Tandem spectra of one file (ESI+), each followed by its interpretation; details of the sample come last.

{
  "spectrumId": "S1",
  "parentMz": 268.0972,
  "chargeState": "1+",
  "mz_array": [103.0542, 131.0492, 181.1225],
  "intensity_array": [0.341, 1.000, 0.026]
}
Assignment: The ion is C16H14NO3+. Confidence 0.97. RT = 9.4 min.
Peaks:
131.0492 C9H7O+
103.0542 C8H7+

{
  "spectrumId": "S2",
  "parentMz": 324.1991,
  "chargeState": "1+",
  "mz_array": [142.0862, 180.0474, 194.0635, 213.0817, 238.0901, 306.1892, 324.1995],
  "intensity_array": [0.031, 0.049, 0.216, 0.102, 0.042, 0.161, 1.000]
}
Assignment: C18H30NO2S+ fits the precursor and fragments; [M+H]+ of C18H29NO2S. Structure not assigned. RT = 9.4 min.
Peaks:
324.1995 C18H30NO2S+ precursor
306.1892 C18H28NOS+ (H2O lost)
238.0901 C12H16NO2S+ (C6H14 lost)
213.0817 C10H15NO2S+•
194.0635 C10H12NOS+
180.0474 C9H10NOS+
142.0862 C7H12NO2+

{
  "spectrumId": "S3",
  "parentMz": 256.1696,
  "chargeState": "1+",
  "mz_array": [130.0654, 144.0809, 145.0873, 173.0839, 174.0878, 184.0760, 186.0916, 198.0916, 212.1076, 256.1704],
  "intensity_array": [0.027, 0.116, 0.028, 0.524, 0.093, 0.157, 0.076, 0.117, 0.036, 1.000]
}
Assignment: [M+H]+, C17H21NO, CCCCC=CCc1[nH]c2ccccc2c(=O)c1C, 2-(2-Heptenyl)-3-methyl-4-quinolinol [level 2]. RT = 9.4 min.
Peaks:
256.1704 C17H22NO+ precursor
212.1076 C14H14NO+ (C3H8 lost)
198.0916 C13H12NO+ (*C=CCc1[nH]c2ccccc2c(=O)c1C)
186.0916 C12H12NO+ (C5H10 lost)
184.0760 C12H10NO+ (C5H12 lost)
173.0839 C11H11NO+•
144.0809 C10H10N+
130.0654 C9H8N+

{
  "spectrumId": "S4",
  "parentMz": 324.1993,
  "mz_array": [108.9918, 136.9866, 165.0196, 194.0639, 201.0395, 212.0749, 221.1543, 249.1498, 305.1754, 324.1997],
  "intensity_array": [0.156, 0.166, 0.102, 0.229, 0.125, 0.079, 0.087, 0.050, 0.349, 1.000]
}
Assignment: Not annotated. RT = 9.4 min

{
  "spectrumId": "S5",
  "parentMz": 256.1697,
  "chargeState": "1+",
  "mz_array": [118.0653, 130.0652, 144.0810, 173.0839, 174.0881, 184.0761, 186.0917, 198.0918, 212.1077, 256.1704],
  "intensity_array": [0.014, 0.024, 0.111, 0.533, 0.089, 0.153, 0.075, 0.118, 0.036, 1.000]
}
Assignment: 2-(2-Heptenyl)-3-methyl-4-quinolinol, C17H21NO, [M+H]+, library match (level 2). SMILES CCCCC=CCc1[nH]c2ccccc2c(=O)c1C. RT = 9.4 min.
Peaks:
256.1704 C17H22NO+ precursor
212.1077 C14H14NO+ (C3H8 lost)
198.0918 C13H12NO+ (*C=CCc1[nH]c2ccccc2c(=O)c1C)
186.0917 C12H12NO+ (C5H10 lost)
184.0761 C12H10NO+ (C5H12 lost)
173.0839 C11H11NO+•
144.0810 C10H10N+
130.0652 C9H8N+
118.0653 C8H8N+

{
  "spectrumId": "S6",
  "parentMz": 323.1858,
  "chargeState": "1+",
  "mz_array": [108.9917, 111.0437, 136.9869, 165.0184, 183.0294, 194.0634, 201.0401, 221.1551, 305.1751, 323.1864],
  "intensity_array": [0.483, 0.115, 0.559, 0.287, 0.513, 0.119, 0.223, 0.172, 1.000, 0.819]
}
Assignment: Likely formula C18H26O5 ([M+H]+, ion C18H27O5+). Confidence 0.95. RT = 9.4 min.
Possible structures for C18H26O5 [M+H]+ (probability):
CCCCCCCC=C(C)C(=O)c1cc(C(=O)CCO)oc1O (in silico) (11%)
not listed (89%)
Peaks:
323.1864 C18H27O5+ precursor
305.1751 C18H25O4+ (H2O lost)
183.0294 C8H7O5+
165.0184 C8H5O4+
111.0437 C6H7O2+

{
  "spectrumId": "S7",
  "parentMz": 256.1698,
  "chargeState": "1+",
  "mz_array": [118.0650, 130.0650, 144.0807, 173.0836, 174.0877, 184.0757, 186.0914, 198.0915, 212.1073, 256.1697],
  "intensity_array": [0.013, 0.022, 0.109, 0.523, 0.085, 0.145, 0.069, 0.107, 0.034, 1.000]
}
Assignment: C17H21NO, seen as [M+H]+. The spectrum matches 2-(2-Heptenyl)-3-methyl-4-quinolinol, CCCCC=CCc1[nH]c2ccccc2c(=O)c1C (MSI level 2). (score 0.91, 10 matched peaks). RT = 9.5 min.
Peaks:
256.1697 C17H22NO+ precursor
212.1073 C14H14NO+ (C3H8 lost)
198.0915 C13H12NO+ (*C=CCc1[nH]c2ccccc2c(=O)c1C)
186.0914 C12H12NO+ (C5H10 lost)
184.0757 C12H10NO+ (C5H12 lost)
173.0836 C11H11NO+•
144.0807 C10H10N+
130.0650 C9H8N+
118.0650 C8H8N+

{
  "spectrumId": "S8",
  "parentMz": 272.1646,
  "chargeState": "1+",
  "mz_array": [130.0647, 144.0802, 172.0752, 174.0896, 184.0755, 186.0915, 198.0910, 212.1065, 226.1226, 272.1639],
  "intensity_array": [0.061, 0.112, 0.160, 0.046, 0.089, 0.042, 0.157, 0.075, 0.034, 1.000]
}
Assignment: Level 4: C17H22NO2+. RT = 9.5 min.
Peaks:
272.1639 C17H22NO2+ precursor
226.1226 C15H16NO+ (C2H6O lost)
212.1065 C14H14NO+ (C3H8O lost)
198.0910 C13H12NO+ (C4H10O lost)
186.0915 C12H12NO+ (C5H10O lost)
184.0755 C12H10NO+ (C5H12O lost)
172.0752 C11H10NO+
144.0802 C10H10N+
130.0647 C9H8N+

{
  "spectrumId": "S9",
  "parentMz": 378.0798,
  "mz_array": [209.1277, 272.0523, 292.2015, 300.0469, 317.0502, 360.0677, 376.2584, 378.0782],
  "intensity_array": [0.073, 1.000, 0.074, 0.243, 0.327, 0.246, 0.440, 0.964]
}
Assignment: Not annotated. RT = 9.5 min

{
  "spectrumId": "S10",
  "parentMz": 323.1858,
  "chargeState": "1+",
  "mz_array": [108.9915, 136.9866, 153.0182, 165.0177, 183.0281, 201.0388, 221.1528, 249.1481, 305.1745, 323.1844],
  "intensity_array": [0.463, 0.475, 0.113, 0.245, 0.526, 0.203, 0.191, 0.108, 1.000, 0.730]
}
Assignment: Likely formula C18H26O5 ([M+H]+, ion C18H27O5+). Confidence 0.96. RT = 9.6 min.
Possible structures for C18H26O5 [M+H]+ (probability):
CCCCCCCC=C(C)C(=O)c1cc(C(=O)CCO)oc1O (in silico) (11%)
not listed (89%)
Peaks:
323.1844 C18H27O5+ precursor
305.1745 C18H25O4+ (H2O lost)
249.1481 C15H21O3+ (C3H6O2 lost)
221.1528 C14H21O2+
183.0281 C8H7O5+
165.0177 C8H5O4+
153.0182 C7H5O4+

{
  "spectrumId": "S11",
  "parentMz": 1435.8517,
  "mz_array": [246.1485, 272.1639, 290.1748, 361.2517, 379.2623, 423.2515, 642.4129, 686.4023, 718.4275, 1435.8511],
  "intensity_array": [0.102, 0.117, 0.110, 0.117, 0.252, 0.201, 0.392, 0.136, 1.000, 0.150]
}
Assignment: Not annotated. RT = 9.6 min

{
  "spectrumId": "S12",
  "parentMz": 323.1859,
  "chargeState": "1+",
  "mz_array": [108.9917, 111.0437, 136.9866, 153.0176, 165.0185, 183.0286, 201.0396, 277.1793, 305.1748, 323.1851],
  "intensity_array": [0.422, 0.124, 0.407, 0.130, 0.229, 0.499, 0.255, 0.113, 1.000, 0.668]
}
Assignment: Likely formula C18H26O5 ([M+H]+, ion C18H27O5+). Confidence 0.94. RT = 9.6 min.
Possible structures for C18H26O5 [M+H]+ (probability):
CCCCCCCC=C(C)C(=O)c1cc(C(=O)CCO)oc1O (in silico) (11%)
not listed (89%)
Peaks:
323.1851 C18H27O5+ precursor
305.1748 C18H25O4+ (H2O lost)
277.1793 C17H25O3+ (CH2O2 lost)
183.0286 C8H7O5+
165.0185 C8H5O4+
153.0176 C7H5O4+
111.0437 C6H7O2+

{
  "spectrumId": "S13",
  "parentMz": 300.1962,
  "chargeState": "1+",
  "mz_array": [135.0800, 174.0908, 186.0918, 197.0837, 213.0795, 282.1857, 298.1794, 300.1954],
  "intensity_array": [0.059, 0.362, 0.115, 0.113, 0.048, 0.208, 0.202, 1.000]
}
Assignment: Likely formula C19H25NO2 ([M+H]+, ion C19H26NO2+). Confidence 0.88. RT = 9.6 min.
Peaks:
300.1954 C19H26NO2+ precursor
282.1857 C19H24NO+ (H2O lost)
197.0837 C13H11NO+•
186.0918 C12H12NO+
174.0908 C11H12NO+
135.0800 C9H11O+

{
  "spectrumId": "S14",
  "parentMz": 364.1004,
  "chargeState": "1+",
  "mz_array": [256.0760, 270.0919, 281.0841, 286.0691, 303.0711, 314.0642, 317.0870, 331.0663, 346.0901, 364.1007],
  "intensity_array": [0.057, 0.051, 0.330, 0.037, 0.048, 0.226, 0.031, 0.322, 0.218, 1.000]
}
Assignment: Likely formula C21H17NO3S ([M+H]+, ion C21H18NO3S+). Confidence 0.76. RT = 9.6 min.
Peaks:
364.1007 C21H18NO3S+ precursor
346.0901 C21H16NO2S+ (H2O lost)
331.0663 C20H13NO2S+•
314.0642 C20H12NOS+ (CH6O2 lost)
303.0711 C19H13NOS+•
286.0691 C19H12NS+ (C2H6O3 lost)
281.0841 C20H11NO+•
270.0919 C19H12NO+ (C2H6O2S lost)
256.0760 C18H10NO+

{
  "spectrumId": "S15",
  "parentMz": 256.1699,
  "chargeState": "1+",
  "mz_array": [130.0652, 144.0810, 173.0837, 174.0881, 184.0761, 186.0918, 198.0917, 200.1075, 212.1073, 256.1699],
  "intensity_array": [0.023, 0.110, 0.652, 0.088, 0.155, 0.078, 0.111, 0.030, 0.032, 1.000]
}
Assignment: Neutral formula C17H21NO ([M+H]+); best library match 2-(2-Heptenyl)-3-methyl-4-quinolinol, SMILES Cc1c(CC=CCCCC)[nH]c2ccccc2c1=O. A positional isomer or stereoisomer could give the same spectrum. Compound class: Organoheterocyclic compounds / Quinolines and derivatives. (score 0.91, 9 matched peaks). RT = 9.7 min.
Peaks:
256.1699 C17H22NO+ precursor
212.1073 C14H14NO+ (C3H8 lost)
200.1075 C13H14NO+ (*C=CCc1[nH]c2ccccc2c(=O)c1C)
198.0917 C13H12NO+ (*C=CCc1[nH]c2ccccc2c(=O)c1C)
186.0918 C12H12NO+ (C5H10 lost)
184.0761 C12H10NO+ (C5H12 lost)
173.0837 C11H11NO+•
144.0810 C10H10N+
130.0652 C9H8N+

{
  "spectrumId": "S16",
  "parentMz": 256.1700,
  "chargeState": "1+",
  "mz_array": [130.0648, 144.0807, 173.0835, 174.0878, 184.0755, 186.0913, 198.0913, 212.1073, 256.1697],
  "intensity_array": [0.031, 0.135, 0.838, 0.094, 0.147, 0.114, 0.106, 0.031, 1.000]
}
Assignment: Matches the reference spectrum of 2-(2-Heptenyl)-3-methyl-4-quinolinol. Formula C17H21NO, ion [M+H]+, structure CCCCC=CCc1[nH]c2ccccc2c(=O)c1C. (Quinolines and derivatives). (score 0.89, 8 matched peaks). RT = 9.7 min.
Peaks:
256.1697 C17H22NO+ precursor
212.1073 C14H14NO+ (C3H8 lost)
198.0913 C13H12NO+ (*C=CCc1[nH]c2ccccc2c(=O)c1C)
186.0913 C12H12NO+ (C5H10 lost)
184.0755 C12H10NO+ (C5H12 lost)
173.0835 C11H11NO+•
144.0807 C10H10N+
130.0648 C9H8N+

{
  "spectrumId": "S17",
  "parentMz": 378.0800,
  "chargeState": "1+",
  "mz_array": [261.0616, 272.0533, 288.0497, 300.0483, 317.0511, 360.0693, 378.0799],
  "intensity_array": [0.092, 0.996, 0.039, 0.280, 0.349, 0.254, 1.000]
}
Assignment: Formula C15H17NO9 ([M+Na]+), rings plus double bonds: 8. No structure assigned. RT = 9.7 min.
Peaks:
378.0799 C15H17NNaO9+ precursor
360.0693 C15H15NNaO8+ (H2O lost)
317.0511 C13H12NNaO7+•
300.0483 C13H11NNaO6+ (C2H6O3 lost)
272.0533 C12H11NNaO5+

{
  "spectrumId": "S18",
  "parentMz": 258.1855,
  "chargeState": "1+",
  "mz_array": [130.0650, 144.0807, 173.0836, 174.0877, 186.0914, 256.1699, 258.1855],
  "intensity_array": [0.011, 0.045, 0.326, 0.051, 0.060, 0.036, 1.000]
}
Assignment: Neutral formula C17H23NO ([M+H]+); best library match HMHQ, SMILES CCCCCCCc1nc2ccccc2c(O)c1C. Compound class: Organoheterocyclic compounds / Quinolines and derivatives. RT = 9.8 min.
Peaks:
258.1855 C17H24NO+ precursor
186.0914 C12H12NO+ (*CCc1nc2ccccc2c(O)c1C)
173.0836 C11H11NO+•
144.0807 C10H10N+
130.0650 C9H8N+

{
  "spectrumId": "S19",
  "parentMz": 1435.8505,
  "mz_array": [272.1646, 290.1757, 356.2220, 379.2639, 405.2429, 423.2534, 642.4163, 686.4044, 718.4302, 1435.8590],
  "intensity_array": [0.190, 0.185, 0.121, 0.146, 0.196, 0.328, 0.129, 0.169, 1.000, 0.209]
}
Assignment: Not annotated. RT = 9.8 min

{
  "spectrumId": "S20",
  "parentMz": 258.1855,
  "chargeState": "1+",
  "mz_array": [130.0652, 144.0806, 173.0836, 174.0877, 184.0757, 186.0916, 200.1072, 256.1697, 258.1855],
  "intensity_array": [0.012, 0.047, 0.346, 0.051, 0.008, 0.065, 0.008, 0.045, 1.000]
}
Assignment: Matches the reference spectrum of HMHQ. Formula C17H23NO, ion [M+H]+, structure CCCCCCCc1nc2ccccc2c(O)c1C. Class: Quinolines and derivatives. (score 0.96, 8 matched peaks). RT = 9.8 min.
Peaks:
258.1855 C17H24NO+ precursor
200.1072 C13H14NO+ (*CCCc1nc2ccccc2c(O)c1C)
186.0916 C12H12NO+ (*CCc1nc2ccccc2c(O)c1C)
173.0836 C11H11NO+•
144.0806 C10H10N+
130.0652 C9H8N+

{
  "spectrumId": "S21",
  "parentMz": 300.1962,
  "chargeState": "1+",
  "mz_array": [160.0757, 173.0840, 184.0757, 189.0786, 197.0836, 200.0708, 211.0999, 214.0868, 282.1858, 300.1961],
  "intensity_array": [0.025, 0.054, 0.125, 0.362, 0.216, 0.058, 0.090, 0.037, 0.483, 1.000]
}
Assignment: The ion is C19H26NO2+. Confidence 1.00. RT = 9.8 min.
Peaks:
300.1961 C19H26NO2+ precursor
282.1858 C19H24NO+ (H2O lost)
214.0868 C13H12NO2+ (C6H14 lost)
211.0999 C14H13NO+•
200.0708 C12H10NO2+
197.0836 C13H11NO+•
189.0786 C11H11NO2+•
184.0757 C12H10NO+
173.0840 C11H11NO+•
160.0757 C10H10NO+

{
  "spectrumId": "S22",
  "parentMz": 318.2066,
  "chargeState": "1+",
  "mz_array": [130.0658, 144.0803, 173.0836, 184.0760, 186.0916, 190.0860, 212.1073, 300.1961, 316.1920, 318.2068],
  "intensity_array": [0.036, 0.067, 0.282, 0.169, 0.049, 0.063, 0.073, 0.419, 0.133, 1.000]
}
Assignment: Precursor ion composition C19H28NO3+; no structure assigned. RT = 9.8 min.
Peaks:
318.2068 C19H28NO3+ precursor
300.1961 C19H26NO2+ (H2O lost)
190.0860 C11H12NO2+
186.0916 C12H12NO+
173.0836 C11H11NO+•
144.0803 C10H10N+
130.0658 C9H8N+

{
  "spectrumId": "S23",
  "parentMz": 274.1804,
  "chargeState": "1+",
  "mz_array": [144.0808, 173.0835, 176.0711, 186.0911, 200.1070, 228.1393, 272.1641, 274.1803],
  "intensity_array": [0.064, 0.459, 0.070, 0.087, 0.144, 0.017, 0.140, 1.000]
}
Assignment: Likely formula C17H23NO2 ([M+H]+, ion C17H24NO2+). Confidence 0.96. RT = 9.8 min.
Possible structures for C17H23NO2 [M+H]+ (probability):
CCCCCCCc1c(C)c(O)c2ccccc2[n+]1[O-] (in silico) (13%)
3-heptyl-1-hydroxy-2-methylquinolin-4-one, CCCCCCCc1c(C)n(O)c2ccccc2c1=O (7%)
2-n-octyl-4-hydroxyquinoline N-oxide, CCCCCCCCc1cc(O)c2ccccc2[n+]1[O-] (6%)
not listed (74%)
Peaks:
274.1803 C17H24NO2+ precursor
200.1070 C13H14NO+ (C4H10O lost)
186.0911 C12H12NO+ (C5H12O lost)
176.0711 C10H10NO2+ (C7H14 lost)
173.0835 C11H11NO+•
144.0808 C10H10N+

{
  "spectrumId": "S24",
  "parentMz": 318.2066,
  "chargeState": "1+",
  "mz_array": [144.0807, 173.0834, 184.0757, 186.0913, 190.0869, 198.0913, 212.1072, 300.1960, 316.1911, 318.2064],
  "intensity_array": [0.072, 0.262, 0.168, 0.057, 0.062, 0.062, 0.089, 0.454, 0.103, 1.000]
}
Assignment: Precursor ion composition C19H28NO3+; no structure assigned. RT = 9.8 min.
Peaks:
318.2064 C19H28NO3+ precursor
300.1960 C19H26NO2+ (H2O lost)
190.0869 C11H12NO2+
186.0913 C12H12NO+
173.0834 C11H11NO+•
144.0807 C10H10N+

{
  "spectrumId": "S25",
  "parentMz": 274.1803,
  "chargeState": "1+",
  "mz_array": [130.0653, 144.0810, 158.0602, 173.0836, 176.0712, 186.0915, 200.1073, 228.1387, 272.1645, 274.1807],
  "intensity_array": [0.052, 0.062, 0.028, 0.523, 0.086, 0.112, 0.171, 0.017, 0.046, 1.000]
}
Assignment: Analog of HMHQ (CCCCCCCc1nc2ccccc2c(O)c1C); mass difference +15.9949, +O. That gives C17H23NO2 ([M+H]+). Probably an extra oxygen (hydroxylated or oxidized form); the site is not known. The link is tentative. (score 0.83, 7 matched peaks). RT = 9.8 min.
Peaks:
274.1807 C17H24NO2+ precursor
200.1073 C13H14NO+ (C4H10O lost)
186.0915 C12H12NO+ (C5H12O lost)
176.0712 C10H10NO2+ (C7H14 lost)
173.0836 C11H11NO+•
144.0810 C10H10N+
130.0653 C9H8N+

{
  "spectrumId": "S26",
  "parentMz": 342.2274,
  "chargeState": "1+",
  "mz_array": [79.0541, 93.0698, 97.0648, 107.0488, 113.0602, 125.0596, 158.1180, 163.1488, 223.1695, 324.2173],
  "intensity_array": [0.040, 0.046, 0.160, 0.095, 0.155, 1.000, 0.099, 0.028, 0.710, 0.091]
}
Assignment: The ion is C18H32NO5+. Confidence 0.95. RT = 9.8 min.
Peaks:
324.2173 C18H30NO4+ (H2O lost)
223.1695 C14H23O2+
158.1180 C8H16NO2+
125.0596 C7H9O2+
113.0602 C6H9O2+
107.0488 C7H7O+
97.0648 C6H9O+
93.0698 C7H9+
79.0541 C6H7+

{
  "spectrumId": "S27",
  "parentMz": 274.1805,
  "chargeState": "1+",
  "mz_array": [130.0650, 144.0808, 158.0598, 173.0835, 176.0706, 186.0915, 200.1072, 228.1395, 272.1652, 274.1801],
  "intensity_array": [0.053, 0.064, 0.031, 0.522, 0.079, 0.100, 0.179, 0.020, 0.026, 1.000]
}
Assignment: Likely formula C17H23NO2 ([M+H]+, ion C17H24NO2+). Confidence 0.98. RT = 9.9 min.
Possible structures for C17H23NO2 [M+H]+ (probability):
CCCCCCCc1c(C)c(O)c2ccccc2[n+]1[O-] (in silico) (13%)
3-heptyl-1-hydroxy-2-methylquinolin-4-one, CCCCCCCc1c(C)n(O)c2ccccc2c1=O (7%)
2-n-octyl-4-hydroxyquinoline N-oxide, CCCCCCCCc1cc(O)c2ccccc2[n+]1[O-] (6%)
not listed (74%)
Peaks:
274.1801 C17H24NO2+ precursor
200.1072 C13H14NO+ (C4H10O lost)
186.0915 C12H12NO+ (C5H12O lost)
176.0706 C10H10NO2+ (C7H14 lost)
173.0835 C11H11NO+•
158.0598 C10H8NO+
144.0808 C10H10N+
130.0650 C9H8N+

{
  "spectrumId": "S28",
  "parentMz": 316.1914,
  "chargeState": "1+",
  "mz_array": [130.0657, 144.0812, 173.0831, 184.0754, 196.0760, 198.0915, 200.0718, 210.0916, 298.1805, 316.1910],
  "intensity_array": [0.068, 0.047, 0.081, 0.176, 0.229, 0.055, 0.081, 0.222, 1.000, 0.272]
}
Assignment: Likely formula C19H25NO3 ([M+H]+, ion C19H26NO3+). Confidence 0.85. RT = 9.9 min.
Peaks:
316.1910 C19H26NO3+ precursor
298.1805 C19H24NO2+ (H2O lost)
198.0915 C13H12NO+
184.0754 C12H10NO+
144.0812 C10H10N+
130.0657 C9H8N+

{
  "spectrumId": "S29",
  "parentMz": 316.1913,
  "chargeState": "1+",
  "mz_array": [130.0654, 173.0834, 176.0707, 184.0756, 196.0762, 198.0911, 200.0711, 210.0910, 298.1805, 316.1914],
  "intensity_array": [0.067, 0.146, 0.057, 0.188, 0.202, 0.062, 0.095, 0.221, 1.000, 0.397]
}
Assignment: Likely formula C19H25NO3 ([M+H]+, ion C19H26NO3+). Confidence 0.85. RT = 9.9 min.
Peaks:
316.1914 C19H26NO3+ precursor
298.1805 C19H24NO2+ (H2O lost)
200.0711 C12H10NO2+
198.0911 C13H12NO+
184.0756 C12H10NO+
176.0707 C10H10NO2+
173.0834 C11H11NO+•
130.0654 C9H8N+

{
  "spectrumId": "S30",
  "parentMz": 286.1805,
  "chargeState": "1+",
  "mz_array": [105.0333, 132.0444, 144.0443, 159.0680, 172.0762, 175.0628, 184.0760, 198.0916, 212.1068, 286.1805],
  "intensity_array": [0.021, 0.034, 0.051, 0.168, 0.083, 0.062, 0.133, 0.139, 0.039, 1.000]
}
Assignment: C18H23NO2, [M+H]+: CCCCCC=CCc1c(C)c(O)c2ccccc2[n+]1[O-] or an isomer (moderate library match). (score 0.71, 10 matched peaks). RT = 9.9 min.
Peaks:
286.1805 C18H24NO2+ precursor
212.1068 C14H14NO+ (C4H10O lost)
198.0916 C13H12NO+ (C5H12O lost)
184.0760 C12H10NO+
175.0628 C10H9NO2+•
172.0762 C11H10NO+
159.0680 C10H9NO+•
144.0443 C9H6NO+
132.0444 C8H6NO+

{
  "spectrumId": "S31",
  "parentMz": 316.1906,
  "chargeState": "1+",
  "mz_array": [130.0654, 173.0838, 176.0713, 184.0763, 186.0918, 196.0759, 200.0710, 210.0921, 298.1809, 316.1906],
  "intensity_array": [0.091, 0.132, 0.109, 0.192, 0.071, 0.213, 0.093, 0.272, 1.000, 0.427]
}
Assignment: Likely formula C19H25NO3 ([M+H]+, ion C19H26NO3+). Confidence 0.85. RT = 9.9 min.
Peaks:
316.1906 C19H26NO3+ precursor
298.1809 C19H24NO2+ (H2O lost)
200.0710 C12H10NO2+
186.0918 C12H12NO+
184.0763 C12H10NO+
176.0713 C10H10NO2+
173.0838 C11H11NO+•
130.0654 C9H8N+

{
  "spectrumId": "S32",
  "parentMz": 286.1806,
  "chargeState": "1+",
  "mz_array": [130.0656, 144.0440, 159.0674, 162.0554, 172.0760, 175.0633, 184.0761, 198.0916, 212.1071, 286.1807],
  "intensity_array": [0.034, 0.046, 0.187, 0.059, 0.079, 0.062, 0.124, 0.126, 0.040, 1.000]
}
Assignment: [M+H]+ of C18H23NO2; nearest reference CCCCCC=CCc1c(C)c(O)c2ccccc2[n+]1[O-], or a close isomer. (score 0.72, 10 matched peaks). RT = 9.9 min.
Peaks:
286.1807 C18H24NO2+ precursor
212.1071 C14H14NO+ (C4H10O lost)
198.0916 C13H12NO+ (C5H12O lost)
184.0761 C12H10NO+
175.0633 C10H9NO2+•
172.0760 C11H10NO+
162.0554 C9H8NO2+
159.0674 C10H9NO+•
144.0440 C9H6NO+
130.0656 C9H8N+

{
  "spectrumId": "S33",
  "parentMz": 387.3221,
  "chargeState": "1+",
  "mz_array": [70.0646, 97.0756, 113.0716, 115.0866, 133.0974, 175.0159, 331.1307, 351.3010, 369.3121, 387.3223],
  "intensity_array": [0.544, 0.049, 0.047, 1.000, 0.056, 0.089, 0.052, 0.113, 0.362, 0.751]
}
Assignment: [M+H]+ of C21H42N2O4. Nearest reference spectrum 3-hydroxyhexadecanoyl ornithine, CCCCCCCCCCCCCC(O)CC(=O)NC(CCCN)C(=O)O; the fit is partial, so an isomer is as likely. Chain, branch and double-bond positions are not determined. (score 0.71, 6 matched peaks). RT = 10.0 min.
Peaks:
387.3223 C21H43N2O4+ precursor
369.3121 C21H41N2O3+ (H2O lost)
351.3010 C21H39N2O2+ (2 H2O lost)
133.0974 C5H13N2O2+
115.0866 C5H11N2O+
113.0716 C5H9N2O+
70.0646 C4H8N+

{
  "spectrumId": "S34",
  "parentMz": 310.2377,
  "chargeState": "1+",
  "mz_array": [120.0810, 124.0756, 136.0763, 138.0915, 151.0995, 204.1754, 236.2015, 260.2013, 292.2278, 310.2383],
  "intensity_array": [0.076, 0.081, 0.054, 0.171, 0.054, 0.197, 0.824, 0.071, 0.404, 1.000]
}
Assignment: The ion is C18H32NO3+. Confidence 0.99. RT = 10.1 min.
Peaks:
310.2383 C18H32NO3+ precursor
292.2278 C18H30NO2+ (H2O lost)
260.2013 C17H26NO+ (CH6O2 lost)
236.2015 C15H26NO+ (C3H6O2 lost)
204.1754 C14H22N+
138.0915 C8H12NO+
136.0763 C8H10NO+
124.0756 C7H10NO+
120.0810 C8H10N+

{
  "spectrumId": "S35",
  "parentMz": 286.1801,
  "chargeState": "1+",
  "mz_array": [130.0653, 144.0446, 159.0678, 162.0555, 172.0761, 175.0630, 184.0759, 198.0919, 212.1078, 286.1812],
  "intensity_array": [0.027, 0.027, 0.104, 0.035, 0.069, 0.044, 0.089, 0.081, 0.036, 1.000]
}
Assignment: Level 3: C18H23NO2 | [M+H]+ | CCCCCC=CCc1c(C)c(O)c2ccccc2[n+]1[O-] or isomer. RT = 10.1 min.
Peaks:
286.1812 C18H24NO2+ precursor
212.1078 C14H14NO+ (C4H10O lost)
198.0919 C13H12NO+ (C5H12O lost)
184.0759 C12H10NO+
175.0630 C10H9NO2+•
172.0761 C11H10NO+
162.0555 C9H8NO2+
159.0678 C10H9NO+•
144.0446 C9H6NO+
130.0653 C9H8N+

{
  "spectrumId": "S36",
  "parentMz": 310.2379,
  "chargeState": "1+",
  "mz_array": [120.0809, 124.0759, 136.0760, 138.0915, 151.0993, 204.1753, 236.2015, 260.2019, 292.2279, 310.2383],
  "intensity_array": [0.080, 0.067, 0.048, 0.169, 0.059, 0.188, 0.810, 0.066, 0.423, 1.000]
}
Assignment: The ion is C18H32NO3+. Confidence 0.99. RT = 10.1 min.
Peaks:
310.2383 C18H32NO3+ precursor
292.2279 C18H30NO2+ (H2O lost)
236.2015 C15H26NO+ (C3H6O2 lost)
204.1753 C14H22N+
138.0915 C8H12NO+
136.0760 C8H10NO+
124.0759 C7H10NO+
120.0809 C8H10N+

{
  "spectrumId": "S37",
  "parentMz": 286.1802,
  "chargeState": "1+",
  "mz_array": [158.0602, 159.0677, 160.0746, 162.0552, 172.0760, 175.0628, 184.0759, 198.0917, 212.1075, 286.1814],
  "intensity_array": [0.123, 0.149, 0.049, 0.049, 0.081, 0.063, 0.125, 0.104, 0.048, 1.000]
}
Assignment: [M+H]+ of C18H23NO2; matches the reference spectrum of CCCCCC=CCc1c(C)c(O)c2ccccc2[n+]1[O-]. RT = 10.1 min.
Peaks:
286.1814 C18H24NO2+ precursor
212.1075 C14H14NO+ (C4H10O lost)
198.0917 C13H12NO+ (C5H12O lost)
184.0759 C12H10NO+
175.0628 C10H9NO2+•
172.0760 C11H10NO+
162.0552 C9H8NO2+
159.0677 C10H9NO+•
158.0602 C10H8NO+

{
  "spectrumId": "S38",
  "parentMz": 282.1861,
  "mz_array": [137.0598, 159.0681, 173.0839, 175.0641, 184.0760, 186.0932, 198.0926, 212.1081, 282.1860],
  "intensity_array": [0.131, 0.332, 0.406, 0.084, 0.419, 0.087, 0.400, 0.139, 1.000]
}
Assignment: Unknown. RT = 10.1 min

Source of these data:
Sample origin: Burkholderia thailandensis
Instrument: impact II
Preparation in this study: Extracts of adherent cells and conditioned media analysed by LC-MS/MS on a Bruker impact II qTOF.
Sample: strain: E264; material: bacterial culture extract
Study: Burkholderia thailandensis-exposed Murine Airway Epithelial and Murine Macrophage Cells and Monocultures
